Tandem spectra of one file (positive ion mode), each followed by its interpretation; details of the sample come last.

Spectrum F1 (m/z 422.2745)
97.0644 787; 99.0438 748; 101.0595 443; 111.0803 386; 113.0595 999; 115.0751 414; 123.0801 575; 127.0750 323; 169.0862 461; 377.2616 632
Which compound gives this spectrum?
C20H40NO8+; most likely C20H36O8 as [M+NH4]+. No structure assigned. Confidence 0.94. Elutes at 3.1 min.
Fragment ions: 169.0862 = C9H13O3+; 127.0750 = C7H11O2+; 123.0801 = C8H11O+; 115.0751 = C6H11O2+; 113.0595 = C6H9O2+; 111.0803 = C7H11O+; 101.0595 = C5H9O2+; 99.0438 = C5H7O2+; 97.0644 = C6H9O+

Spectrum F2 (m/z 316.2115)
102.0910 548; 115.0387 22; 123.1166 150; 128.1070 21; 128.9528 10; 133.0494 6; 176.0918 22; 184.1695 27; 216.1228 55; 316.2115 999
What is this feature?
C16H30NO5+; most likely C16H29NO5 as [M+H]+. No structure assigned. Likely class: Fatty Acyls. Confidence 0.89. Elutes at 4.8 min.
Fragment ions: 316.2115 = C16H30NO5+ precursor; 216.1228 = C10H18NO4+; 184.1695 = C11H22NO+; 123.1166 = C9H15+; 102.0910 = C5H12NO+
Ranked candidates for C16H29NO5 [M+H]+: COC(=O)CCC(=O)OCCN1C(C)(C)CC(O)CC1(C)C (0.11); CC1(C)CC(OC(=O)CCCC(=O)O)CC(C)(C)N1CCO (in silico) (0.03); COC(=O)CCC(=O)OC1CC(C)(C)N(CCO)C(C)(C)C1 (in silico) (0.03); other (0.83)

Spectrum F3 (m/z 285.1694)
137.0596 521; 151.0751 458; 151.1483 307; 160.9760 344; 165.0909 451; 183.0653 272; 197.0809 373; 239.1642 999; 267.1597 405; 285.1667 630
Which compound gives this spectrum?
C15H25O5+; most likely C15H24O5 as [M+H]+. No structure assigned. Confidence 0.92. Elutes at 5.1 min.
Fragment ions: 285.1667 = C15H25O5+ precursor; 267.1597 = C15H23O4+; 239.1642 = C14H23O3+; 197.0809 = C10H13O4+; 183.0653 = C9H11O4+; 165.0909 = C10H13O2+; 151.1483 = C11H19+; 151.0751 = C9H11O2+; 137.0596 = C8H9O2+

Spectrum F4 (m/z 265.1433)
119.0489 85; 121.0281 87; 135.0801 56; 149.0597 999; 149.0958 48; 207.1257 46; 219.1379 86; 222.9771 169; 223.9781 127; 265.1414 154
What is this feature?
C15H21O4+; most likely C15H20O4 as [M+H]+. No structure assigned. Confidence 0.95. Elutes at 5.2 min.
Fragment ions: 265.1414 = C15H21O4+ precursor; 219.1379 = C14H19O2+; 149.0958 = C10H13O+; 149.0597 = C9H9O2+; 135.0801 = C9H11O+; 121.0281 = C7H5O2+; 119.0489 = C8H7O+

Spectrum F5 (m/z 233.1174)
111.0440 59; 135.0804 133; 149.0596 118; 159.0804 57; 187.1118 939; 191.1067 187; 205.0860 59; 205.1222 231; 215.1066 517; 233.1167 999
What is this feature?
C14H17O3+; most likely C14H16O3 as [M+H]+. No structure assigned. Confidence 0.70. Elutes at 5.7 min.
Fragment ions: 233.1167 = C14H17O3+ precursor; 215.1066 = C14H15O2+; 205.1222 = C13H17O2+; 205.0860 = C12H13O3+; 191.1067 = C12H15O2+; 187.1118 = C13H15O+; 159.0804 = C11H11O+; 149.0596 = C9H9O2+; 135.0804 = C9H11O+; 111.0440 = C6H7O2+

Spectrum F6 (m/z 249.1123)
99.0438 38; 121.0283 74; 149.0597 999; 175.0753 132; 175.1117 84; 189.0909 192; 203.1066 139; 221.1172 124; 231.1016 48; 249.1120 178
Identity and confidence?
Composition C14H17O4+; not identified further. Confidence 1.00. Elutes at 5.8 min.
Fragment ions: 249.1120 = C14H17O4+ precursor; 231.1016 = C14H15O3+; 221.1172 = C13H17O3+; 203.1066 = C13H15O2+; 189.0909 = C12H13O2+; 175.1117 = C12H15O+; 175.0753 = C11H11O2+; 149.0597 = C9H9O2+; 121.0283 = C7H5O2+

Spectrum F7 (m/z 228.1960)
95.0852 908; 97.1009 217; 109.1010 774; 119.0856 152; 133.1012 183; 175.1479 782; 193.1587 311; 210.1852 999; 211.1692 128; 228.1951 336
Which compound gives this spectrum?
Composition C13H26NO2+; not identified further. Likely class: Fatty Acyls. Confidence 1.00. Elutes at 5.8 min.
Fragment ions: 228.1951 = C13H26NO2+ precursor; 211.1692 = C13H23O2+; 210.1852 = C13H24NO+; 193.1587 = C13H21O+; 175.1479 = C13H19+; 133.1012 = C10H13+; 119.0856 = C9H11+; 109.1010 = C8H13+; 97.1009 = C7H13+; 95.0852 = C7H11+

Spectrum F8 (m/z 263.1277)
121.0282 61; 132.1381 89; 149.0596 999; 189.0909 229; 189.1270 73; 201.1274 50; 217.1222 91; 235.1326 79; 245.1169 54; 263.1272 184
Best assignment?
Composition C15H19O4+; not identified further. Confidence 1.00. Elutes at 6.7 min.
Fragment ions: 263.1272 = C15H19O4+ precursor; 245.1169 = C15H17O3+; 235.1326 = C14H19O3+; 217.1222 = C14H17O2+; 201.1274 = C14H17O+; 189.1270 = C13H17O+; 189.0909 = C12H13O2+; 149.0596 = C9H9O2+; 121.0282 = C7H5O2+

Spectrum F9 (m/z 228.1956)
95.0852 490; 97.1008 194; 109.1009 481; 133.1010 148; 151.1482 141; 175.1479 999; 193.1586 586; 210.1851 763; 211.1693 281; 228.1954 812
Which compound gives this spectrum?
Composition C13H26NO2+; not identified further. Likely class: Fatty Acyls. Confidence 1.00. Elutes at 6.8 min.
Fragment ions: 228.1954 = C13H26NO2+ precursor; 211.1693 = C13H23O2+; 210.1851 = C13H24NO+; 193.1586 = C13H21O+; 175.1479 = C13H19+; 151.1482 = C11H19+; 133.1010 = C10H13+; 109.1009 = C8H13+; 97.1008 = C7H13+; 95.0852 = C7H11+

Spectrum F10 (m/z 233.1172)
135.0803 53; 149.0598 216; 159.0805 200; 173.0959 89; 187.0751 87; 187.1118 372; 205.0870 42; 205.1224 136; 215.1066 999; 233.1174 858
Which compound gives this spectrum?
Composition C14H17O3+; not identified further. Confidence 0.99. Elutes at 7.0 min.
Fragment ions: 233.1174 = C14H17O3+ precursor; 215.1066 = C14H15O2+; 205.1224 = C13H17O2+; 187.1118 = C13H15O+; 187.0751 = C12H11O2+; 173.0959 = C12H13O+; 159.0805 = C11H11O+; 149.0598 = C9H9O2+; 135.0803 = C9H11O+

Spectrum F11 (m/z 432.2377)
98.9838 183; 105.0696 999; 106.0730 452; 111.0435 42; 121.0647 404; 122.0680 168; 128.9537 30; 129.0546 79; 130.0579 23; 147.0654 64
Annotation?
C24H34NO6+; most likely C24H30O6 as [M+NH4]+. No structure assigned. Confidence 0.96. Elutes at 7.5 min.
Fragment ions: 147.0654 = C6H11O4+; 129.0546 = C6H9O3+; 121.0647 = C8H9O+; 111.0435 = C6H7O2+; 105.0696 = C8H9+

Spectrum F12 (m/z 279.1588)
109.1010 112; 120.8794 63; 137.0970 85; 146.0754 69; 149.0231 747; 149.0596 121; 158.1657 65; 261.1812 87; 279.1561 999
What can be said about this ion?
C16H23O4+; most likely C16H22O4 as [M+H]+. No structure assigned. Likely class: Benzene and substituted derivatives. Confidence 0.97. Elutes at 8.1 min.
Fragment ions: 279.1561 = C16H23O4+ precursor; 149.0596 = C9H9O2+; 149.0231 = C8H5O3+; 109.1010 = C8H13+
Ranked candidates for C16H22O4 [M+H]+: Dibutyl phthalate, CCCCOC(=O)c1ccccc1C(=O)OCCCC (0.35); Octyl hydrogen phthalate, CCCCCCCCOC(=O)c1ccccc1C(=O)O (0.04); other (0.61)

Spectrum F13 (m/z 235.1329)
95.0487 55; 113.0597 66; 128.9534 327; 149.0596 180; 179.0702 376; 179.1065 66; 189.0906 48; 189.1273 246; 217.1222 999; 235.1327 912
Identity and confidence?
C14H19O3+; most likely C14H18O3 as [M+H]+. No structure assigned. Confidence 0.97. Elutes at 8.8 min.
Fragment ions: 235.1327 = C14H19O3+ precursor; 217.1222 = C14H17O2+; 189.1273 = C13H17O+; 189.0906 = C12H13O2+; 179.1065 = C11H15O2+; 179.0702 = C10H11O3+; 149.0596 = C9H9O2+; 113.0597 = C6H9O2+; 95.0487 = C6H7O+
Ranked candidates for C14H18O3 [M+H]+: CCOc1ccc(C2(C(=O)O)CC2(C)C)cc1 (0.06); 3-(4-ethoxyphenyl)-4-methylpent-2-enoic acid, CCOc1ccc(C(=CC(=O)O)C(C)C)cc1 (0.04); other (0.90)

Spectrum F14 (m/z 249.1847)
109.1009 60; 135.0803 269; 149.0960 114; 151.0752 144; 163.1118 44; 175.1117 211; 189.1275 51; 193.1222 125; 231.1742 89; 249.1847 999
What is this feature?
Composition C16H25O2+; not identified further. Confidence 1.00. Elutes at 8.9 min.
Fragment ions: 249.1847 = C16H25O2+ precursor; 231.1742 = C16H23O+; 193.1222 = C12H17O2+; 189.1275 = C13H17O+; 175.1117 = C12H15O+; 163.1118 = C11H15O+; 151.0752 = C9H11O2+; 149.0960 = C10H13O+; 135.0803 = C9H11O+; 109.1009 = C8H13+

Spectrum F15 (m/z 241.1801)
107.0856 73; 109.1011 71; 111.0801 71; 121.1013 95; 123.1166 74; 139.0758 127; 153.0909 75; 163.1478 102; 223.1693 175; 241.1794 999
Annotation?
Composition C14H25O3+; not identified further. Confidence 1.00. Elutes at 9.1 min.
Fragment ions: 241.1794 = C14H25O3+ precursor; 223.1693 = C14H23O2+; 163.1478 = C12H19+; 153.0909 = C9H13O2+; 139.0758 = C8H11O2+; 123.1166 = C9H15+; 121.1013 = C9H13+; 111.0801 = C7H11O+; 109.1011 = C8H13+; 107.0856 = C8H11+

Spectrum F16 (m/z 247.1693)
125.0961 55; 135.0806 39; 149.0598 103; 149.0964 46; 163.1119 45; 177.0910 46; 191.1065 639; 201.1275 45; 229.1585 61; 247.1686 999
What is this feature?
Composition C16H23O2+; not identified further. Confidence 1.00. Elutes at 9.4 min.
Fragment ions: 247.1686 = C16H23O2+ precursor; 229.1585 = C16H21O+; 201.1275 = C14H17O+; 191.1065 = C12H15O2+; 177.0910 = C11H13O2+; 163.1119 = C11H15O+; 149.0964 = C10H13O+; 149.0598 = C9H9O2+; 135.0806 = C9H11O+; 125.0961 = C8H13O+

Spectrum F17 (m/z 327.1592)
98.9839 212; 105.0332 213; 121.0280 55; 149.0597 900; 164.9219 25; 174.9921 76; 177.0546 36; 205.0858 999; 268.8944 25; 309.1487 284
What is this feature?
Composition C20H23O4+; not identified further. Likely class: Organooxygen compounds. Confidence 1.00. Elutes at 9.4 min.
Fragment ions: 309.1487 = C20H21O3+; 205.0858 = C12H13O3+; 149.0597 = C9H9O2+; 121.0280 = C7H5O2+; 105.0332 = C7H5O+

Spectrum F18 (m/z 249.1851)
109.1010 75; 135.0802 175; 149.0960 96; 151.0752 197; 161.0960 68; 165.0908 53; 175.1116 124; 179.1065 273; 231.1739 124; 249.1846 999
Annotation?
C16H25O2+; most likely C16H24O2 as [M+H]+. No structure assigned. Confidence 0.96. Elutes at 10.0 min.
Fragment ions: 249.1846 = C16H25O2+ precursor; 231.1739 = C16H23O+; 179.1065 = C11H15O2+; 175.1116 = C12H15O+; 165.0908 = C10H13O2+; 161.0960 = C11H13O+; 151.0752 = C9H11O2+; 149.0960 = C10H13O+; 135.0802 = C9H11O+; 109.1010 = C8H13+

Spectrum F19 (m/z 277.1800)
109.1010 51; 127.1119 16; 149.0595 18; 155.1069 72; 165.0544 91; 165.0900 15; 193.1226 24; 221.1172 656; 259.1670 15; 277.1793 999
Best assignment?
Composition C17H25O3+; not identified further. Confidence 1.00. Elutes at 10.5 min.
Fragment ions: 277.1793 = C17H25O3+ precursor; 221.1172 = C13H17O3+; 165.0544 = C9H9O3+; 155.1069 = C9H15O2+; 109.1010 = C8H13+

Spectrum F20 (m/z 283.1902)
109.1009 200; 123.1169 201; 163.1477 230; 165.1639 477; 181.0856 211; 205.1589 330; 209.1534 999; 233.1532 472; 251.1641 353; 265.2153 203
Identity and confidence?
C16H27O4+; most likely C16H26O4 as [M+H]+. No structure assigned. Confidence 0.84. Elutes at 10.8 min.
Fragment ions: 251.1641 = C15H23O3+; 233.1532 = C15H21O2+; 209.1534 = C13H21O2+; 205.1589 = C14H21O+; 181.0856 = C10H13O3+; 165.1639 = C12H21+; 163.1477 = C12H19+; 123.1169 = C9H15+; 109.1009 = C8H13+

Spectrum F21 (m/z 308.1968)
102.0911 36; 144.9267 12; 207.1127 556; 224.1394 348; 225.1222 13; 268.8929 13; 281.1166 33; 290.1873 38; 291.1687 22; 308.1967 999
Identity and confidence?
C16H26N3O3+; most likely C16H25N3O3 as [M+H]+. No structure assigned. Confidence 0.98. Elutes at 10.9 min.
Fragment ions: 308.1967 = C16H26N3O3+ precursor; 290.1873 = C16H24N3O2+; 224.1394 = C11H18N3O2+; 207.1127 = C11H15N2O2+; 102.0911 = C5H12NO+

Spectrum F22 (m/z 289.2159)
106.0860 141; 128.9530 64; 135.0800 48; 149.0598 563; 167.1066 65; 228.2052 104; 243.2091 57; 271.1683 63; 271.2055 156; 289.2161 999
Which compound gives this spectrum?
Composition C19H29O2+; not identified further. Confidence 0.96. Elutes at 12.2 min.
Fragment ions: 289.2161 = C19H29O2+ precursor; 271.2055 = C19H27O+; 167.1066 = C10H15O2+; 149.0598 = C9H9O2+; 135.0800 = C9H11O+

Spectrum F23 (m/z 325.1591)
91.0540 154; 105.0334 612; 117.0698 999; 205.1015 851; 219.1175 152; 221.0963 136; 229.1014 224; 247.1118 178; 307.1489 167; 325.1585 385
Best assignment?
Composition C24H21O+; not identified further. Confidence 0.95. Elutes at 12.9 min.
Fragment ions: 325.1585 = C24H21O+ precursor; 307.1489 = C24H19+; 247.1118 = C18H15O+; 229.1014 = C18H13+; 221.0963 = C16H13O+; 219.1175 = C17H15+; 205.1015 = C16H13+; 117.0698 = C9H9+; 105.0334 = C7H5O+; 91.0540 = C7H7+

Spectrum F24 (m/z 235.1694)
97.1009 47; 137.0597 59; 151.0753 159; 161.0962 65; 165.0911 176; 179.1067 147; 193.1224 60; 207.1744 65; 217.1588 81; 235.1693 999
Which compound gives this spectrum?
Composition C15H23O2+; not identified further. Confidence 1.00. Elutes at 13.0 min.
Fragment ions: 235.1693 = C15H23O2+ precursor; 217.1588 = C15H21O+; 207.1744 = C14H23O+; 193.1224 = C12H17O2+; 179.1067 = C11H15O2+; 165.0911 = C10H13O2+; 161.0962 = C11H13O+; 151.0753 = C9H11O2+; 137.0597 = C8H9O2+; 97.1009 = C7H13+

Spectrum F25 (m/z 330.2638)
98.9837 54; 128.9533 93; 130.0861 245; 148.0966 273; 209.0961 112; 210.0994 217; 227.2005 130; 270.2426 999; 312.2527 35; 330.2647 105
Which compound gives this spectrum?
C18H36NO4+; most likely C18H35NO4 as [M+H]+. No structure assigned. Likely class: Fatty Acyls. Confidence 0.97. Elutes at 13.2 min.
Fragment ions: 330.2647 = C18H36NO4+ precursor; 270.2426 = C16H32NO2+; 227.2005 = C14H27O2+; 148.0966 = C6H14NO3+; 130.0861 = C6H12NO2+
Ranked candidates for C18H35NO4 [M+H]+: 2-[dodecanoyl(2-hydroxyethyl)amino]ethyl acetate, CCCCCCCCCCCC(=O)N(CCO)CCOC(C)=O (0.20); CCCCCCCCCCCCNC(C(=O)O)C(C)OC(C)=O (0.04); other (0.76)

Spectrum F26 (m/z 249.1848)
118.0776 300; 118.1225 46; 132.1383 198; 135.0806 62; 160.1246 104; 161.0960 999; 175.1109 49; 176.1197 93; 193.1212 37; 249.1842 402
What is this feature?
Composition C16H25O2+; not identified further. Confidence 1.00. Elutes at 13.4 min.
Fragment ions: 249.1842 = C16H25O2+ precursor; 175.1109 = C12H15O+; 161.0960 = C11H13O+; 160.1246 = C12H16+•; 135.0806 = C9H11O+; 118.0776 = C9H10+•

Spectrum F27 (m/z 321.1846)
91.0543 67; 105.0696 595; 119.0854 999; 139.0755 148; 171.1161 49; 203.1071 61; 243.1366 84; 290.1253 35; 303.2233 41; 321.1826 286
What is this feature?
Composition C22H25O2+; not identified further. Confidence 1.00. Elutes at 13.9 min.
Fragment ions: 321.1826 = C22H25O2+ precursor; 243.1366 = C16H19O2+; 203.1071 = C13H15O2+; 171.1161 = C13H15+; 139.0755 = C8H11O2+; 119.0854 = C9H11+; 105.0696 = C8H9+; 91.0543 = C7H7+

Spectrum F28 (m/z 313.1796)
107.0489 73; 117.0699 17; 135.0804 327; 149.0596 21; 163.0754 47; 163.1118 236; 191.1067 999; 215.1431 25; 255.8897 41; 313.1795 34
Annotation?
Composition C20H25O3+; not identified further. Confidence 1.00. Elutes at 14.2 min.
Fragment ions: 313.1795 = C20H25O3+ precursor; 191.1067 = C12H15O2+; 163.1118 = C11H15O+; 163.0754 = C10H11O2+; 135.0804 = C9H11O+; 107.0489 = C7H7O+

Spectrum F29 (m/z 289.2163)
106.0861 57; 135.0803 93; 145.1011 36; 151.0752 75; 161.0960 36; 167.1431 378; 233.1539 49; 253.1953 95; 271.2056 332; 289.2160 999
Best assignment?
Composition C19H29O2+; not identified further. Confidence 1.00. Elutes at 14.2 min.
Fragment ions: 289.2160 = C19H29O2+ precursor; 271.2056 = C19H27O+; 253.1953 = C19H25+; 233.1539 = C15H21O2+; 167.1431 = C11H19O+; 161.0960 = C11H13O+; 151.0752 = C9H11O2+; 145.1011 = C11H13+; 135.0803 = C9H11O+

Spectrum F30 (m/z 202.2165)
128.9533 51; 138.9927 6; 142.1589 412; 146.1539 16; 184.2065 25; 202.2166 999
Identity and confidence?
C12H28NO+; most likely C12H27NO as [M+H]+. No structure assigned. Confidence 0.87. Elutes at 14.3 min.
Fragment ions: 202.2166 = C12H28NO+ precursor; 184.2065 = C12H26N+; 142.1589 = C9H20N+

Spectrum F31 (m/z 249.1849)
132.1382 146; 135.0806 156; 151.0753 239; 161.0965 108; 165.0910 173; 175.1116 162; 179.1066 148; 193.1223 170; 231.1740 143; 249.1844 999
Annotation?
C16H25O2+; most likely C16H24O2 as [M+H]+. No structure assigned. Likely class: Organooxygen compounds. Confidence 0.94. Elutes at 14.6 min.
Fragment ions: 249.1844 = C16H25O2+ precursor; 231.1740 = C16H23O+; 193.1223 = C12H17O2+; 179.1066 = C11H15O2+; 175.1116 = C12H15O+; 165.0910 = C10H13O2+; 161.0965 = C11H13O+; 151.0753 = C9H11O2+; 135.0806 = C9H11O+

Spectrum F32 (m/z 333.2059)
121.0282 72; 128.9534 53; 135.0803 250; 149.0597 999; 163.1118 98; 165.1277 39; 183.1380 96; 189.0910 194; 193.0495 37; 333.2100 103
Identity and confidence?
Composition C20H29O4+; not identified further. Confidence 0.99. Elutes at 15.0 min.
Fragment ions: 189.0910 = C12H13O2+; 183.1380 = C11H19O2+; 163.1118 = C11H15O+; 149.0597 = C9H9O2+; 135.0803 = C9H11O+; 121.0282 = C7H5O2+

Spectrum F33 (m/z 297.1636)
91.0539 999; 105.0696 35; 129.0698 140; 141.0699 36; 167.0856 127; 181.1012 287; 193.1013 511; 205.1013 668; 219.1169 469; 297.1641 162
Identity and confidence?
Composition C23H21+; not identified further. Confidence 0.94. Elutes at 15.1 min.
Fragment ions: 297.1641 = C23H21+ precursor; 219.1169 = C17H15+; 205.1013 = C16H13+; 193.1013 = C15H13+; 181.1012 = C14H13+; 167.0856 = C13H11+; 129.0698 = C10H9+; 91.0539 = C7H7+

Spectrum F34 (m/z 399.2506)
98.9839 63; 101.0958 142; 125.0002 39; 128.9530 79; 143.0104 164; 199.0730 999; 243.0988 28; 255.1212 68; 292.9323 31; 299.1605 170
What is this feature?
Formula C18H39O7P, ion [M+H]+. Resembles Tri(butoxyethyl)phosphate (CCCCOCCOP(=O)(OCCOCCCC)OCCOCCCC) but not peak for peak; possibly an isomer. Belongs to Organic acids and derivatives / Organic phosphoric acids and derivatives. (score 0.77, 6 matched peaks). Elutes at 15.1 min.
Fragment ions: 299.1605 = C12H28O6P+; 243.0988 = C8H20O6P+; 199.0730 = C6H16O5P+; 143.0104 = C2H8O5P+; 125.0002 = C2H6O4P+; 101.0958 = C6H13O+; 98.9839 = H4O4P+

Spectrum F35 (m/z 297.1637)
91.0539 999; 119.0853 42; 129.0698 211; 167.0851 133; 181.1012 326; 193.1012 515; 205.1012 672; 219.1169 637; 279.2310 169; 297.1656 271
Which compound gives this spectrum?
Composition C23H21+; not identified further. Confidence 0.94. Elutes at 16.2 min.
Fragment ions: 297.1656 = C23H21+ precursor; 219.1169 = C17H15+; 205.1012 = C16H13+; 193.1012 = C15H13+; 181.1012 = C14H13+; 167.0851 = C13H11+; 129.0698 = C10H9+; 119.0853 = C9H11+; 91.0539 = C7H7+

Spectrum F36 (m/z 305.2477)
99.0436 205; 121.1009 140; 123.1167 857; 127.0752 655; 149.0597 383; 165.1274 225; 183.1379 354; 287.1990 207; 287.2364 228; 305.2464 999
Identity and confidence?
Composition C20H33O2+; not identified further. Confidence 1.00. Elutes at 16.5 min.
Fragment ions: 305.2464 = C20H33O2+ precursor; 287.2364 = C20H31O+; 183.1379 = C11H19O2+; 165.1274 = C11H17O+; 149.0597 = C9H9O2+; 127.0752 = C7H11O2+; 123.1167 = C9H15+; 121.1009 = C9H13+; 99.0436 = C5H7O2+

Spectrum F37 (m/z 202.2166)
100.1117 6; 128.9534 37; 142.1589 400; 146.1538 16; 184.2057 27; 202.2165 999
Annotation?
C12H28NO+; most likely C12H27NO as [M+H]+. No structure assigned. Confidence 0.87. Elutes at 16.7 min.
Fragment ions: 202.2165 = C12H28NO+ precursor; 184.2057 = C12H26N+; 146.1538 = C8H20NO+; 142.1589 = C9H20N+

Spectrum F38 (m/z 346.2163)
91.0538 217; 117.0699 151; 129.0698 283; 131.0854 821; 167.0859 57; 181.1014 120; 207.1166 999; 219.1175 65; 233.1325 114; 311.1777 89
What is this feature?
Tentative composition C24H28NO+. Confidence 0.82. Elutes at 16.8 min.
Fragment ions: 311.1777 = C24H23+; 233.1325 = C18H17+; 219.1175 = C17H15+; 207.1166 = C16H15+; 181.1014 = C14H13+; 167.0859 = C13H11+; 131.0854 = C10H11+; 129.0698 = C10H9+; 117.0699 = C9H9+; 91.0538 = C7H7+

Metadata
Organism or sample type: Homo sapiens
Mass spectrometer: LTQ Orbitrap Velos
Method: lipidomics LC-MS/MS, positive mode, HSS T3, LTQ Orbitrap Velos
Treatment: mock infection (no virus)
Material: primary lung fibroblasts
Time: 24 h
Data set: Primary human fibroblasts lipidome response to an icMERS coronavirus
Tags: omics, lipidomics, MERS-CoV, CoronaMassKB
